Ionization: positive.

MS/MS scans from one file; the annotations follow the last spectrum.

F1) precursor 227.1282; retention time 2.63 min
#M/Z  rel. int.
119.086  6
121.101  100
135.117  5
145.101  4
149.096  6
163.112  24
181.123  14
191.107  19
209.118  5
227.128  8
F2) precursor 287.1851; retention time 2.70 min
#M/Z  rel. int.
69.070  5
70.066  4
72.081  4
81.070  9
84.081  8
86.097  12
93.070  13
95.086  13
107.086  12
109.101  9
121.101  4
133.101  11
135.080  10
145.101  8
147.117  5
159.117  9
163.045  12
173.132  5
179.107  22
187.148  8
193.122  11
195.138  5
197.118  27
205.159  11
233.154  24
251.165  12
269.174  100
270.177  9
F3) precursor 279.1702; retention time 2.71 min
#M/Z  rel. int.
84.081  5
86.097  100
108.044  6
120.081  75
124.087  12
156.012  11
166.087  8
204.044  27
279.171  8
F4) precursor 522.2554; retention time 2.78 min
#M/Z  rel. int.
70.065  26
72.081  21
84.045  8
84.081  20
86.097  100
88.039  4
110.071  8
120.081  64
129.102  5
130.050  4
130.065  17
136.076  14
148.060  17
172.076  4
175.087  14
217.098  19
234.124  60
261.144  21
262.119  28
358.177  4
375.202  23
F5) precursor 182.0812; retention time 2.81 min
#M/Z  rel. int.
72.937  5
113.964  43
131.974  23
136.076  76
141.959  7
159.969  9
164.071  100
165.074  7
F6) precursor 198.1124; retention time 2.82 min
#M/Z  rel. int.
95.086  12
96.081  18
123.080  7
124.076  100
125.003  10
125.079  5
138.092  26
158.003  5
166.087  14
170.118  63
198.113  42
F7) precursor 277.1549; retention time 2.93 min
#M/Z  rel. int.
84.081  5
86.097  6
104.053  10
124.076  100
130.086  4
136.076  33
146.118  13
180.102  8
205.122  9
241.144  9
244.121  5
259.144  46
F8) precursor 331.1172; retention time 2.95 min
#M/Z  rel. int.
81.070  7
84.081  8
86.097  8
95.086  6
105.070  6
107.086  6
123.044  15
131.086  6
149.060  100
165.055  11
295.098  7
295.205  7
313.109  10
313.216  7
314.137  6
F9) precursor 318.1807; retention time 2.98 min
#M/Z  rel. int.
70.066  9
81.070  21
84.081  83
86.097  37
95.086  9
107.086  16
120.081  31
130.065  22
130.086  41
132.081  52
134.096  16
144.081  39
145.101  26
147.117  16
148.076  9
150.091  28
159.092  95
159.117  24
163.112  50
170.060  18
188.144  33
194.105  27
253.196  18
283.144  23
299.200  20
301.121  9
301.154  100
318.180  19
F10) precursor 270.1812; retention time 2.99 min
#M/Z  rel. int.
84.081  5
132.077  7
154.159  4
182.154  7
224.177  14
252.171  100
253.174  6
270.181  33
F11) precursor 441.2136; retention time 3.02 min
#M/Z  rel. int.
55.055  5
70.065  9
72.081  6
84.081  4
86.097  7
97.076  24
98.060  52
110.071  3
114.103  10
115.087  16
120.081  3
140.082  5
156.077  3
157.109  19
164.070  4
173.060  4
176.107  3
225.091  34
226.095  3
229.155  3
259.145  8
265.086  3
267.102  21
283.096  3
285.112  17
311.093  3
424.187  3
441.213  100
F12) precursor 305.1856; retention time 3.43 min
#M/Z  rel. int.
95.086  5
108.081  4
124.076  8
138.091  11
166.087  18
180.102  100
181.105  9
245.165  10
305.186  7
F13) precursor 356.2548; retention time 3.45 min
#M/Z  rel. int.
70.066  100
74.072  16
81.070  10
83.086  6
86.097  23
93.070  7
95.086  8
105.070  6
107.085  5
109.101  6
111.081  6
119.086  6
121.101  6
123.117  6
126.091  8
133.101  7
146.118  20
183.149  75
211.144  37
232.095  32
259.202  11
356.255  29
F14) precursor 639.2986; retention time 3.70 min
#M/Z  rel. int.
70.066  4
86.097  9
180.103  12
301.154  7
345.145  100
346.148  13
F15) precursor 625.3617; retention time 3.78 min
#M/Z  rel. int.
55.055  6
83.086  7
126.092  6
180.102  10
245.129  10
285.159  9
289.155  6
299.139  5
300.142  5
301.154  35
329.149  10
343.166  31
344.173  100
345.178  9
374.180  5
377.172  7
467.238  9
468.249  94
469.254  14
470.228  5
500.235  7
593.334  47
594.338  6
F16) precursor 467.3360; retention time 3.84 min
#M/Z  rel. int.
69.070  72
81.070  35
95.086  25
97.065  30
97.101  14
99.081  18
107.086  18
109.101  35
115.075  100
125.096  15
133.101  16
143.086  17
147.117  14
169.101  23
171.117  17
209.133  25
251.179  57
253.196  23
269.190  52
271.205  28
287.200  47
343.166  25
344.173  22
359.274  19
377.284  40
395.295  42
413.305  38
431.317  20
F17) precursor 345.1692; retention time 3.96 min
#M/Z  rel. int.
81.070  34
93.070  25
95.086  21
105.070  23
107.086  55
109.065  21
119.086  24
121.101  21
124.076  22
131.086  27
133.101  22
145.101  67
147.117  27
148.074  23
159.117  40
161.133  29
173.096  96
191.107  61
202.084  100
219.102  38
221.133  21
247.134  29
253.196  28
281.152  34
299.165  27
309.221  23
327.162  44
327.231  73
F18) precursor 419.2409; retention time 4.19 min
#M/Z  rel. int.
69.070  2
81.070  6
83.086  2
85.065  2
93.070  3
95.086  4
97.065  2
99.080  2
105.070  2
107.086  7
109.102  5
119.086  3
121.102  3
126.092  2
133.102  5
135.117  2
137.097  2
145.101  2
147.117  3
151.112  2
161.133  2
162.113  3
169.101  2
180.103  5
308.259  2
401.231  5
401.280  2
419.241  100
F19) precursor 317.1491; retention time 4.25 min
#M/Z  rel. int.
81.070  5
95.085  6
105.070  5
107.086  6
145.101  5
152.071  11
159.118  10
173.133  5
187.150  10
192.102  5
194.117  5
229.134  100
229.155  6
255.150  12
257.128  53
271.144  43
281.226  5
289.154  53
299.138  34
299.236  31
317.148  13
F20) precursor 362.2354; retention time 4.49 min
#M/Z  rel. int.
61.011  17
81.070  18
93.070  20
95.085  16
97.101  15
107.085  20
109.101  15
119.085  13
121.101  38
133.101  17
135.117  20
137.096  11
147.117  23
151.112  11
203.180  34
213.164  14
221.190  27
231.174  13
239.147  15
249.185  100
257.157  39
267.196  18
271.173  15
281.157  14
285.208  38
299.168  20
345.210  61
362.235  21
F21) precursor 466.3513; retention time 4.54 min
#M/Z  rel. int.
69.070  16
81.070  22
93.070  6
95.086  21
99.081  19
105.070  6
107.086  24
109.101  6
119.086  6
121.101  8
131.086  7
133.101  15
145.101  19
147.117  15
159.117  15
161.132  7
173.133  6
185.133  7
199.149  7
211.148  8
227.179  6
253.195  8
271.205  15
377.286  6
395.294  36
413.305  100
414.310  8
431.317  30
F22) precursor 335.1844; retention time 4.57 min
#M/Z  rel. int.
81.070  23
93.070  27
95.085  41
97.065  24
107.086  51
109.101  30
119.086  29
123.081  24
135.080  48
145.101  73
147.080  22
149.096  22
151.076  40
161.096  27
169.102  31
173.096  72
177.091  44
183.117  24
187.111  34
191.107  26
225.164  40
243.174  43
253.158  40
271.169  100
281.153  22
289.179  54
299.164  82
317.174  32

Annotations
F1 (227.1282): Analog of 2-Methyl-3-methoxy-4-phenylbutyric acid (COC(Cc1ccccc1)C(C)C(=O)O); mass difference +18.0106, +H2O. That gives C12H19O4+. Likely change: water added: a hydrated form, or a less dehydrated ion of the same compound. The formula is firmer than the structure.
Annotated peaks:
119.086 = C9H11+
121.101 = C9H13+
135.117 = C10H15+ loss of C2H4O4
145.101 = C11H13+ loss of CH6O4
149.096 = C10H13O+ loss of C2H6O3
163.112 = C11H15O+ loss of CH2O2 + H2O
181.123 = C11H17O2+ loss of CH2O2
191.107 = C12H15O2+ loss of 2 H2O
209.118 = C12H17O3+ loss of H2O
227.128 = precursor
F2 (287.1851): Level 4: C15H26O5 | [M+H]+.
Annotated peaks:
69.070 = C5H9+
81.070 = C6H9+
93.070 = C7H9+
95.086 = C7H11+
107.086 = C8H11+
109.101 = C8H13+
121.101 = C9H13+
133.101 = C10H13+
135.080 = C9H11O+
145.101 = C11H13+
147.117 = C11H15+
159.117 = C12H15+
173.132 = C13H17+
187.148 = C14H19+
193.122 = C12H17O2+ loss of C3H10O3
195.138 = C12H19O2+ loss of C3H8O3
197.118 = C11H17O3+ loss of C4H10O2
205.159 = C14H21O+ loss of CH6O4
233.154 = C15H21O2+ loss of 3 H2O
251.165 = C15H23O3+ loss of 2 H2O
269.174 = C15H25O4+ loss of H2O
F3 (279.1702): C15H23N2O3+; most likely C15H22N2O3 as [M+H]+. No structure assigned. Class: Carboxylic acids and derivatives. (p = 0.96).
Annotated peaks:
84.081 = C5H10N+
86.097 = C5H12N+
108.044 = C6H6NO+
120.081 = C8H10N+
166.087 = C9H12NO2+
279.171 = precursor
Structure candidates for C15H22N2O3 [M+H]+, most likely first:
H-Ile-Phe, CCC(C)C(N)C(=O)NC(Cc1ccccc1)C(=O)O: 0.16
H-Leu-Phe-OH, CC(C)CC(N)C(=O)NC(Cc1ccccc1)C(=O)O: 0.12
none of these: 0.72
F4 (522.2554): C24H36N5O8+; most likely C24H35N5O8 as [M+H]+. No structure assigned.
Annotated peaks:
70.065 = C4H8N+
72.081 = C4H10N+
84.045 = C4H6NO+
84.081 = C5H10N+
86.097 = C5H12N+
88.039 = C3H6NO2+
110.071 = C5H8N3+
120.081 = C8H10N+
129.102 = C6H13N2O+
130.050 = C5H8NO3+
130.065 = C9H8N+
136.076 = C8H10NO+
148.060 = C5H10NO4+
172.076 = C11H10NO+
175.087 = C10H11N2O+
234.124 = C12H16N3O2+
262.119 = C13H16N3O3+
358.177 = C19H24N3O4+
Structure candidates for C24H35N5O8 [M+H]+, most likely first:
CC(C)CC(NC(=O)C(Cc1ccccc1)NC(=O)C(N)CC(N)=O)C(=O)NC(CCC(=O)O)C(=O)O (in silico): 0.12
CCC(C)C(NC(=O)C(Cc1ccccc1)NC(=O)C(N)CC(N)=O)C(=O)NC(CCC(=O)O)C(=O)O (in silico): 0.04
none of these: 0.84
F5 (182.0812): C9H12NO3+; most likely C9H11NO3 as [M+H]+. No structure assigned. (p = 0.90).
Annotated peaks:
136.076 = C8H10NO+ loss of CH2O2
164.071 = C9H10NO2+ loss of H2O
F6 (198.1124): Composition C10H16NO3+; not identified further.
Annotated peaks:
95.086 = C7H11+
96.081 = C6H10N+
123.080 = C8H11O+ loss of C2H5NO2
124.076 = C7H10NO+ loss of C3H6O2
138.092 = C8H12NO+ loss of C2H4O2
166.087 = C9H12NO2+ loss of CH4O
170.118 = C9H16NO2+ loss of CO
198.113 = precursor
F7 (277.1549): C15H21N2O3+; most likely C15H20N2O3 as [M+H]+. No structure assigned. (p = 0.76).
Annotated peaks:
84.081 = C5H10N+
86.097 = C5H12N+
124.076 = C7H10NO+
130.086 = C6H12NO2+
136.076 = C8H10NO+
146.118 = C7H16NO2+
180.102 = C10H14NO2+ loss of C5H7NO
205.122 = C13H17O2+ loss of C2H4N2O
259.144 = C15H19N2O2+ loss of H2O
F8 (331.1172): C18H19O6+; most likely C18H18O6 as [M+H]+. No structure assigned. Class: Furanoid lignans.
Annotated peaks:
81.070 = C6H9+
95.086 = C7H11+
105.070 = C8H9+
107.086 = C8H11+
123.044 = C7H7O2+
131.086 = C10H11+
149.060 = C9H9O2+
165.055 = C9H9O3+
295.098 = C18H15O4+ loss of 2 H2O
Structure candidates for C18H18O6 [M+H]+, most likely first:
3,4-bis[(3,4-dihydroxyphenyl)methyl]oxolan-2-one, O=C1OCC(Cc2ccc(O)c(O)c2)C1Cc1ccc(O)c(O)c1: 0.13
O=C1OCC(Cc2cc(O)cc(O)c2)C1Cc1cc(O)cc(O)c1 (in silico): 0.06
none of these: 0.81
F9 (318.1807): C17H24N3O3+; most likely C17H23N3O3 as [M+H]+. No structure assigned.
Annotated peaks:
70.066 = C4H8N+
81.070 = C6H9+
84.081 = C5H10N+
86.097 = C5H12N+
95.086 = C7H11+
107.086 = C8H11+
120.081 = C8H10N+
130.065 = C9H8N+
130.086 = C6H12NO2+
132.081 = C9H10N+
134.096 = C9H12N+
144.081 = C10H10N+
145.101 = C11H13+
147.117 = C11H15+
148.076 = C9H10NO+
150.091 = C9H12NO+
159.092 = C10H11N2+
159.117 = C12H15+
163.112 = C11H15O+
170.060 = C11H8NO+
188.144 = C13H18N+
194.105 = C10H14N2O2+•
283.144 = C17H19N2O2+ loss of H2O + NH3
301.154 = C17H21N2O3+ loss of NH3
318.180 = precursor
Structure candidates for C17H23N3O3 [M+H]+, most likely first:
tryptophylisoleucine, CCC(C)C(NC(=O)C(N)Cc1c[nH]c2ccccc12)C(=O)O: 0.30
CC(C)CC(NC(=O)C(N)Cc1c[nH]c2ccccc12)C(=O)O: 0.20
none of these: 0.50
F10 (270.1812): C13H24N3O3+; most likely C13H23N3O3 as [M+H]+. No structure assigned. (p = 0.85).
Annotated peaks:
84.081 = C5H10N+
132.077 = C4H10N3O2+
154.159 = C10H20N+
182.154 = C11H20NO+ loss of C2H4N2O2
224.177 = C12H22N3O+ loss of CH2O2
252.171 = C13H22N3O2+ loss of H2O
270.181 = precursor
F11 (441.2136): C23H29N4O5+; most likely C23H28N4O5 as [M+H]+. No structure assigned.
Annotated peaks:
55.055 = C4H7+
70.065 = C4H8N+
72.081 = C4H10N+
84.081 = C5H10N+
86.097 = C5H12N+
97.076 = C5H9N2+
98.060 = C5H8NO+
110.071 = C5H8N3+
114.103 = C5H12N3+
115.087 = C5H11N2O+
120.081 = C8H10N+
140.082 = C6H10N3O+
156.077 = C6H10N3O2+
157.109 = C6H13N4O+
164.070 = C9H10NO2+
173.060 = C11H9O2+
176.107 = C11H14NO+
225.091 = C15H13O2+
229.155 = C11H21N2O3+
259.145 = C15H19N2O2+
265.086 = C17H13O3+
267.102 = C17H15O3+
283.096 = C17H15O4+
285.112 = C17H17O4+
311.093 = C18H15O5+
424.187 = C23H26N3O5+ loss of NH3
441.213 = precursor
Structure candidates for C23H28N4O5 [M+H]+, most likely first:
N=C(N)NCCCCNC(=O)C1c2cc(CCC(=O)O)ccc2OC1c1ccc(O)cc1 (in silico): 0.13
N=C(N)NCCCCNC(=O)C1C(c2ccc(O)cc2)C(C(=O)O)C1c1ccc(O)cc1 (in silico): 0.03
none of these: 0.84
F12 (305.1856): Composition C17H25N2O3+; not identified further.
Annotated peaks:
95.086 = C7H11+
108.081 = C7H10N+
124.076 = C7H10NO+
138.091 = C8H12NO+
166.087 = C9H12NO2+
180.102 = C10H14NO2+
245.165 = C15H21N2O+ loss of C2H4O2
305.186 = precursor
F13 (356.2548): C18H34N3O4+; most likely C18H33N3O4 as [M+H]+. No structure assigned. (p = 0.97).
Annotated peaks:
70.066 = C4H8N+
81.070 = C6H9+
83.086 = C6H11+
86.097 = C5H12N+
93.070 = C7H9+
95.086 = C7H11+
105.070 = C8H9+
107.085 = C8H11+
109.101 = C8H13+
111.081 = C7H11O+
119.086 = C9H11+
121.101 = C9H13+
123.117 = C9H15+
126.091 = C7H12NO+
133.101 = C10H13+
146.118 = C7H16NO2+
183.149 = C10H19N2O+
211.144 = C11H19N2O2+
259.202 = C13H27N2O3+ loss of C5H7NO
356.255 = precursor
F14 (639.2986): Not annotated.
F15 (625.3617): C34H49N4O7+; most likely C34H48N4O7 as [M+H]+. No structure assigned. Class: Tetrapyrroles and derivatives.
Annotated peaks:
55.055 = C4H7+
83.086 = C6H11+
126.092 = C7H12NO+
180.102 = C10H14NO2+
245.129 = C14H17N2O2+
285.159 = C17H21N2O2+
289.155 = C16H21N2O3+
299.139 = C17H19N2O3+
301.154 = C17H21N2O3+
329.149 = C18H21N2O4+
343.166 = C19H23N2O4+
344.173 = C19H24N2O4+•
377.172 = C19H25N2O6+
468.249 = C26H34N3O5+
470.228 = C25H32N3O6+
593.334 = C33H45N4O6+ loss of CH4O
F16 (467.3360): C27H47O6+; most likely C27H46O6 as [M+H]+. No structure assigned. Class: Steroids and steroid derivatives. (p = 0.91).
Annotated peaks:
69.070 = C5H9+
81.070 = C6H9+
95.086 = C7H11+
97.065 = C6H9O+
97.101 = C7H13+
99.081 = C6H11O+
107.086 = C8H11+
109.101 = C8H13+
115.075 = C6H11O2+
125.096 = C8H13O+
133.101 = C10H13+
143.086 = C11H11+
147.117 = C11H15+
169.101 = C13H13+
171.117 = C13H15+
209.133 = C16H17+
251.179 = C19H23+
253.196 = C19H25+
377.284 = C27H37O+ loss of H10O5
395.295 = C27H39O2+ loss of H8O4
413.305 = C27H41O3+ loss of 3 H2O
431.317 = C27H43O4+ loss of 2 H2O
Structure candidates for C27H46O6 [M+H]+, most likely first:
CC(C(O)CCC(C)(O)CO)C1C(O)CC2C3CC=C4CC(O)CCC4(C)C3C(O)CC21C (in silico): 0.10
CC(C)(O)CCC(O)C(C)(O)C1CCC2=C3CC(O)C4CC(O)C(O)CC4(C)C3CCC21C: 0.07
none of these: 0.83
F17 (345.1692): Composition C20H25O5+; not identified further. (p = 0.99).
Annotated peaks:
81.070 = C6H9+
93.070 = C7H9+
95.086 = C7H11+
105.070 = C8H9+
107.086 = C8H11+
109.065 = C7H9O+
119.086 = C9H11+
121.101 = C9H13+
131.086 = C10H11+
133.101 = C10H13+
145.101 = C11H13+
147.117 = C11H15+
159.117 = C12H15+
161.133 = C12H17+
173.096 = C12H13O+
191.107 = C12H15O2+
219.102 = C13H15O3+
221.133 = C17H17+
247.134 = C15H19O3+ loss of C5H6O2
299.165 = C19H23O3+ loss of CH2O2
F18 (419.2409): C22H36NaO6+; most likely C22H36O6 as [M+Na]+. No structure assigned.
Annotated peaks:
69.070 = C5H9+
81.070 = C6H9+
83.086 = C6H11+
85.065 = C5H9O+
93.070 = C7H9+
95.086 = C7H11+
97.065 = C6H9O+
99.080 = C6H11O+
105.070 = C8H9+
107.086 = C8H11+
109.102 = C8H13+
119.086 = C9H11+
121.102 = C9H13+
133.102 = C10H13+
135.117 = C10H15+
137.097 = C9H13O+
145.101 = C11H13+
147.117 = C11H15+
151.112 = C10H15O+
161.133 = C12H17+
169.101 = C13H13+
401.231 = C22H34NaO5+ loss of H2O
419.241 = precursor
F19 (317.1491): C17H21N2O4+; most likely C17H20N2O4 as [M+H]+. No structure assigned. Class: Tetrapyrroles and derivatives.
Annotated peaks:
81.070 = C6H9+
95.085 = C7H11+
105.070 = C8H9+
107.086 = C8H11+
145.101 = C11H13+
152.071 = C8H10NO2+
159.118 = C12H15+
173.133 = C13H17+
192.102 = C11H14NO2+
194.117 = C11H16NO2+
229.134 = C14H17N2O+ loss of C3H4O3
255.150 = C16H19N2O+ loss of CH2O3
257.128 = C15H17N2O2+ loss of C2H4O2
271.144 = C16H19N2O2+ loss of CH2O2
289.154 = C16H21N2O3+ loss of CO
299.138 = C17H19N2O3+ loss of H2O
317.148 = precursor
Structure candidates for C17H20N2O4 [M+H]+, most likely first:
CCC1=C(C)C(=O)NC1=Cc1[nH]c(C=O)c(CCC(=O)O)c1C (in silico): 0.11
CCC1=C(C)C(=Cc2[nH]c(C=O)c(CCC(=O)O)c2C)NC1=O (in silico): 0.05
none of these: 0.84
F20 (362.2354): Tentative composition C18H36NO4S+. (p = 0.78).
Annotated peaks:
61.011 = C2H5S+
81.070 = C6H9+
93.070 = C7H9+
95.085 = C7H11+
97.101 = C7H13+
107.085 = C8H11+
109.101 = C8H13+
119.085 = C9H11+
121.101 = C9H13+
133.101 = C10H13+
135.117 = C10H15+
137.096 = C9H13O+
147.117 = C11H15+
151.112 = C10H15O+
203.180 = C15H23+
213.164 = C16H21+
221.190 = C15H25O+
231.174 = C16H23O+
249.185 = C16H25O2+
257.157 = C14H25O2S+
267.196 = C16H27O3+ loss of C2H9NOS
271.173 = C15H27O2S+ loss of C3H9NO2
281.157 = C16H25O2S+ loss of C2H11NO2
299.168 = C16H27O3S+ loss of C2H9NO
345.210 = C18H33O4S+ loss of NH3
362.235 = precursor
F21 (466.3513): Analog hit: trihydroxycholestanoic acid | CC(CCCC(C)C1CCC2C3C(O)CC4CC(O)CCC4(C)C3CC(O)C12C)C(=O)O | [M+NH4]+ | delta -2.0157 | -H2. So [M+NH4]+ of C27H44O5. The formula is firmer than the structure.
Annotated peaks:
81.070 = C6H9+
93.070 = C7H9+
95.086 = C7H11+
105.070 = C8H9+
107.086 = C8H11+
109.101 = C8H13+
119.086 = C9H11+
121.101 = C9H13+
131.086 = C10H11+
133.101 = C10H13+
145.101 = C11H13+
147.117 = C11H15+
159.117 = C12H15+
161.132 = C12H17+
173.133 = C13H17+
185.133 = C14H17+
199.149 = C15H19+
211.148 = C16H19+
227.179 = C17H23+
253.195 = C19H25+
395.294 = C27H39O2+ loss of H9NO3
413.305 = C27H41O3+ loss of 2 H2O + NH3
431.317 = C27H43O4+ loss of H2O + NH3
F22 (335.1844): Tentative composition C19H27O5+. (p = 0.78).
Annotated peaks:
81.070 = C6H9+
93.070 = C7H9+
95.085 = C7H11+
97.065 = C6H9O+
107.086 = C8H11+
109.101 = C8H13+
119.086 = C9H11+
123.081 = C8H11O+
135.080 = C9H11O+
145.101 = C11H13+
147.080 = C10H11O+
149.096 = C10H13O+
151.076 = C9H11O2+
161.096 = C11H13O+
169.102 = C13H13+
173.096 = C12H13O+
177.091 = C11H13O2+
183.117 = C14H15+
187.111 = C13H15O+
191.107 = C12H15O2+
225.164 = C17H21+
243.174 = C17H23O+ loss of C2H4O4
253.158 = C18H21O+ loss of CH6O4
271.169 = C18H23O2+ loss of CH2O2 + H2O
281.153 = C19H21O2+ loss of 3 H2O
289.179 = C18H25O3+ loss of CH2O2
299.164 = C19H23O3+ loss of 2 H2O
317.174 = C19H25O4+ loss of H2O
